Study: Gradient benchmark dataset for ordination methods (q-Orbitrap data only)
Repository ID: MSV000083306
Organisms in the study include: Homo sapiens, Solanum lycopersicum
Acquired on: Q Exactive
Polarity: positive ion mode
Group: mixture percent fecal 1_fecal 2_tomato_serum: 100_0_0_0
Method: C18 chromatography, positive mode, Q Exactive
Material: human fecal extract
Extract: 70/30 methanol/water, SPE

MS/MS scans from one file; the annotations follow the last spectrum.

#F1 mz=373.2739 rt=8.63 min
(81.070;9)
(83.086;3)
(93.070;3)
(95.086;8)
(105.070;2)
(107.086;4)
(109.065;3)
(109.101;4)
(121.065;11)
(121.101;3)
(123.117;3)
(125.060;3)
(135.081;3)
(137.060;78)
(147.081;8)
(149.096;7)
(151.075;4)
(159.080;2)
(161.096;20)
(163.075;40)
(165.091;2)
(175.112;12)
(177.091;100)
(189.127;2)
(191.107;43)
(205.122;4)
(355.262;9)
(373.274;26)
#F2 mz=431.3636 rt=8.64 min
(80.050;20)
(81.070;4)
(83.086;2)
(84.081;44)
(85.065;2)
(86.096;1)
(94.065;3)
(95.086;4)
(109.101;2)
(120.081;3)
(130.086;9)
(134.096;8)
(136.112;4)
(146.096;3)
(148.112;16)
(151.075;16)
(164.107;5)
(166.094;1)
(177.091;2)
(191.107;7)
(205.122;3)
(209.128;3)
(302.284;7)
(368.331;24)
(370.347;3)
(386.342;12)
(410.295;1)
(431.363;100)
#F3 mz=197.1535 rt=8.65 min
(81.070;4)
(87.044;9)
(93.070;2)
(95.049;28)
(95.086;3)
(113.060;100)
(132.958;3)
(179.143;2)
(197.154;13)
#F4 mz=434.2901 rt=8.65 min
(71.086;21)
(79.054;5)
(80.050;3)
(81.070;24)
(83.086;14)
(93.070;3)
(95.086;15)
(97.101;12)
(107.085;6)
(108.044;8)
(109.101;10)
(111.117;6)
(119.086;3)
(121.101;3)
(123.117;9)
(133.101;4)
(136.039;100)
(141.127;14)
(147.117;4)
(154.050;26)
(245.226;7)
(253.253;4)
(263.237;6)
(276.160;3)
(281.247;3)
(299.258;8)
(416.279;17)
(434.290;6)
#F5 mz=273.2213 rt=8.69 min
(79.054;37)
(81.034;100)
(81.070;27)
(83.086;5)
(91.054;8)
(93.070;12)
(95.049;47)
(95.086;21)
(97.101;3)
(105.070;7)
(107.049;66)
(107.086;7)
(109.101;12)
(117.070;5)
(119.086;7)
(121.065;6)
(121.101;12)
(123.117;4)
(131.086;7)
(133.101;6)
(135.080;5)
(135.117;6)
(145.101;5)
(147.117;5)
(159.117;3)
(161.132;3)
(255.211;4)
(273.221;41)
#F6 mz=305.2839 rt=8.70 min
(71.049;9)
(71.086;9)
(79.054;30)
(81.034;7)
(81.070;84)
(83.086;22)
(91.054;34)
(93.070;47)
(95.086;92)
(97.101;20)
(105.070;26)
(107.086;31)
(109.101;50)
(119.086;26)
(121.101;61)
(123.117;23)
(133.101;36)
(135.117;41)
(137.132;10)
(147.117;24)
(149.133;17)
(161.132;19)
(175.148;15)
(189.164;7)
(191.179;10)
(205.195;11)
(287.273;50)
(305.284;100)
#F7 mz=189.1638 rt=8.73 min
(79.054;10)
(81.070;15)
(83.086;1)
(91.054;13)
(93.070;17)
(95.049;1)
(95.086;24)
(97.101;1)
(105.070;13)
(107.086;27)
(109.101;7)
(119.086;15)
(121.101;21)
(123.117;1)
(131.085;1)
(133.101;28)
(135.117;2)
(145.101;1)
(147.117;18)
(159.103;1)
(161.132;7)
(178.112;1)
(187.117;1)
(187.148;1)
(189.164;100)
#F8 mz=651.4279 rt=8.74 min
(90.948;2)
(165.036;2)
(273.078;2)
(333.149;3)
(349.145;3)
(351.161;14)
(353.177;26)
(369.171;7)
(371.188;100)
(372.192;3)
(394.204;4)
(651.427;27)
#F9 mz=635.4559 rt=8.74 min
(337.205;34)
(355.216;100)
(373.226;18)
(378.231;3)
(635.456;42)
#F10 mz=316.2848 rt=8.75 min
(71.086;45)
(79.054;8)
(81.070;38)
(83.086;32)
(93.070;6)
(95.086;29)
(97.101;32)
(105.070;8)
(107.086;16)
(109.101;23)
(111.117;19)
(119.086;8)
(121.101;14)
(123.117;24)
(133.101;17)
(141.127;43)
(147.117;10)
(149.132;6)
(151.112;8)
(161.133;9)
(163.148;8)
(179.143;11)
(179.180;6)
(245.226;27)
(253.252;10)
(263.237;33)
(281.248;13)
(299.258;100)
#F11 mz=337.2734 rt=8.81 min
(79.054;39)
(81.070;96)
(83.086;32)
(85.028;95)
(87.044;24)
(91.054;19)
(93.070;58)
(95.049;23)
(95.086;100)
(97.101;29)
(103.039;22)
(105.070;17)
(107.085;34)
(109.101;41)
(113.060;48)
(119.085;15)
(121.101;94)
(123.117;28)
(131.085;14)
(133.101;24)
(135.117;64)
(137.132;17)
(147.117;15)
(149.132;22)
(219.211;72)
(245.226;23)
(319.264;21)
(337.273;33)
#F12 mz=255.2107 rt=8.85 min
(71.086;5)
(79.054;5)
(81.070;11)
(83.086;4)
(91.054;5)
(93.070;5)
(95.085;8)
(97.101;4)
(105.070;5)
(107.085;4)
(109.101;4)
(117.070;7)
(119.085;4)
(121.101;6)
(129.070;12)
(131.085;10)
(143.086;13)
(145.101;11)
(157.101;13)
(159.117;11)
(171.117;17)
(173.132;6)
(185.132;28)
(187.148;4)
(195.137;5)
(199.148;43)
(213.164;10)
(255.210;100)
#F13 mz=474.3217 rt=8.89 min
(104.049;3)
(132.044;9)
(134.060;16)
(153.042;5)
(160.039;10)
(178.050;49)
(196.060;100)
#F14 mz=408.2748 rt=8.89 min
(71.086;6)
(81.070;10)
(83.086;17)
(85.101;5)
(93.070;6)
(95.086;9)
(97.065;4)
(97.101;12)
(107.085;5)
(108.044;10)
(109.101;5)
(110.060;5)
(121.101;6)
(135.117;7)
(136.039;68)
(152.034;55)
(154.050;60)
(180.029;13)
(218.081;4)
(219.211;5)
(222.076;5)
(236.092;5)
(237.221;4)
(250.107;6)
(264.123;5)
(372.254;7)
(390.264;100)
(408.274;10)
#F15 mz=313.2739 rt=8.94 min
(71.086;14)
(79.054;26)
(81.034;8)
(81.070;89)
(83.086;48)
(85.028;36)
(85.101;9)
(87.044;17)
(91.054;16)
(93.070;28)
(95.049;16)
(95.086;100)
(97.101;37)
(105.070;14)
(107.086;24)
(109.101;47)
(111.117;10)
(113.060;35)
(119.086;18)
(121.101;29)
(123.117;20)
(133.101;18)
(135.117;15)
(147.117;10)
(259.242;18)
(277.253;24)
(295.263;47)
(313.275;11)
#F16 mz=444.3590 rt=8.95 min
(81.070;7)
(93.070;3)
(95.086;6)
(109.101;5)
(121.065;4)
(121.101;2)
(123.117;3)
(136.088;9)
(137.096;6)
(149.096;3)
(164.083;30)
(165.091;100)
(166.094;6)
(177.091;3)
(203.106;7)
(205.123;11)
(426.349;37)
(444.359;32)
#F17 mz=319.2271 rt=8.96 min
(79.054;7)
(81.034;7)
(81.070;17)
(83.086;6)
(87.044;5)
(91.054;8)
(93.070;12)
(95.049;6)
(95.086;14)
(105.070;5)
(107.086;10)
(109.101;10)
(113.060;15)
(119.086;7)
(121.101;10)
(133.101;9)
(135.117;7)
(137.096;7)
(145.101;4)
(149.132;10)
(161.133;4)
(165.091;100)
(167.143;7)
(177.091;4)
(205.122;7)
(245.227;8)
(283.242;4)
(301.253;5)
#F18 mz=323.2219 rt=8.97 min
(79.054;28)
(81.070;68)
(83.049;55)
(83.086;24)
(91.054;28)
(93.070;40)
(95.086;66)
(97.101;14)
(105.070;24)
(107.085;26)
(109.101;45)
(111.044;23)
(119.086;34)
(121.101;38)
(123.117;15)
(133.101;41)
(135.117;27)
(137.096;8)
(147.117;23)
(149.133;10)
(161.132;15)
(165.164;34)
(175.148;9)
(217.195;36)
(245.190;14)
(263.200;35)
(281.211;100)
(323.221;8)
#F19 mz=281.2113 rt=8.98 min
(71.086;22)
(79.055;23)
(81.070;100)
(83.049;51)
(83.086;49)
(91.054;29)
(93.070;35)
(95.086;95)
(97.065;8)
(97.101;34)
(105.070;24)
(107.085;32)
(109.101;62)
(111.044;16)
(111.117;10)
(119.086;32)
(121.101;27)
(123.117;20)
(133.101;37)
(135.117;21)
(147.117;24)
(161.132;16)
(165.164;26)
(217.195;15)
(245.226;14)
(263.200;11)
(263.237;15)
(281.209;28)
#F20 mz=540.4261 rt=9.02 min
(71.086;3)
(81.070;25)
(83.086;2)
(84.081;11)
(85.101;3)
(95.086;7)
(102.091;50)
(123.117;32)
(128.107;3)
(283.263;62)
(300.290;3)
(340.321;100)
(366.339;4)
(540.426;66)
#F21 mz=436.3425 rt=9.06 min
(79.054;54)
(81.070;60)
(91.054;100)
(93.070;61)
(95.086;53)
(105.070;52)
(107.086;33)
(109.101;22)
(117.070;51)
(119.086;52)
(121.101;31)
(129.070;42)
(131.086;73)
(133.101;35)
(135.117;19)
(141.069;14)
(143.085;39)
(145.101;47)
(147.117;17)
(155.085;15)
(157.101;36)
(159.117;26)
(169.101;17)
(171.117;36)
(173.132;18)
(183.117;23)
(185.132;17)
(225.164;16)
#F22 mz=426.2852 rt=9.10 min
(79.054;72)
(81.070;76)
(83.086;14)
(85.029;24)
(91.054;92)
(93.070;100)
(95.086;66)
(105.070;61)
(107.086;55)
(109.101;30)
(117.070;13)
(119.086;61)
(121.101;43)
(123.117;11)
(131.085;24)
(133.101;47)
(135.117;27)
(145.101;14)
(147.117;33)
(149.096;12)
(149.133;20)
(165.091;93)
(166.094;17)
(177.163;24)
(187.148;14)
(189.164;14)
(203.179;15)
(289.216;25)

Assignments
F1 (373.2739): Ion formula C24H37O3+; adduct and structure open.
F2 (431.3636): Ion formula probably C27H47N2O2+.
F3 (197.1535): Ion formula C12H21O2+; adduct and structure open.
F4 (434.2901): Ion formula C25H40NO5+; adduct and structure open. Class: Benzene and substituted derivatives.
F5 (273.2213): Ion formula C19H29O+; adduct and structure open.
F6 (305.2839): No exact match. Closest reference: FA 18:2 ([M+H-H2O]+ 263.2369), shifted by +42.0470 (+C3H6). Ion formula C21H37O+. Suggests C3H6 more (longer chain).
F7 (189.1638): Ion formula C14H21+; adduct and structure open.
F8 (651.4279): No confident match or formula.
F9 (635.4559): Unknown.
F10 (316.2848): Ion C18H38NO3+, likely [M+NH4]+ of C18H34O3; structure open. Class: Fatty Acyls.
Candidates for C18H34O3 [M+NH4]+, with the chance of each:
10-Oxooctadecanoic acid, CCCCCCCCC(=O)CCCCCCCCC(=O)O, p=0.30
FA 18:1+1O, CCCCCCCCC1OC1CCCCCCCC(=O)O, p=0.11
something else, p=0.59
F11 (337.2734): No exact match. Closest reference: FA 20:2 ([M+H]+ 309.2788), shifted by +27.9949 (+CO). That gives C21H36O3 ([M+H]+). The link is tentative.
F12 (255.2107): Ion formula C19H27+; adduct and structure open.
F13 (474.3217): The ion is best explained as C28H44NO5+.
F14 (408.2748): Ion formula C23H38NO5+; adduct and structure open. Class: Benzene and substituted derivatives.
F15 (313.2739): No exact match. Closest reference: FA 18:2;O ([M+H]+ 297.2424), shifted by +16.0313 (+CH4). Likely C19H36O3, observed as [M+H]+. The formula is firmer than the structure.
F16 (444.3590): C27H46N3O2+ fits the precursor and fragments; [M+H]+ of C27H45N3O2. Structure not assigned.
F17 (319.2271): Ion C20H31O3+, likely [M+H]+ of C20H30O3; structure open.
F18 (323.2219): Ion formula C19H31O4+; adduct and structure open.
F19 (281.2113): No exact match. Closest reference: FA 17:2;O ([M+H-H2O]+ 265.2162), shifted by +15.9949 (+O). Ion formula C17H29O3+. The link is tentative. Possibly an in-source product of F18.
F20 (540.4261): Ion formula C31H58NO6+; adduct and structure open. Class: Fatty Acyls.
F21 (436.3425): Ion formula C26H46NO4+; adduct and structure open.
F22 (426.2852): Ion formula C23H40NO6+; adduct and structure open.
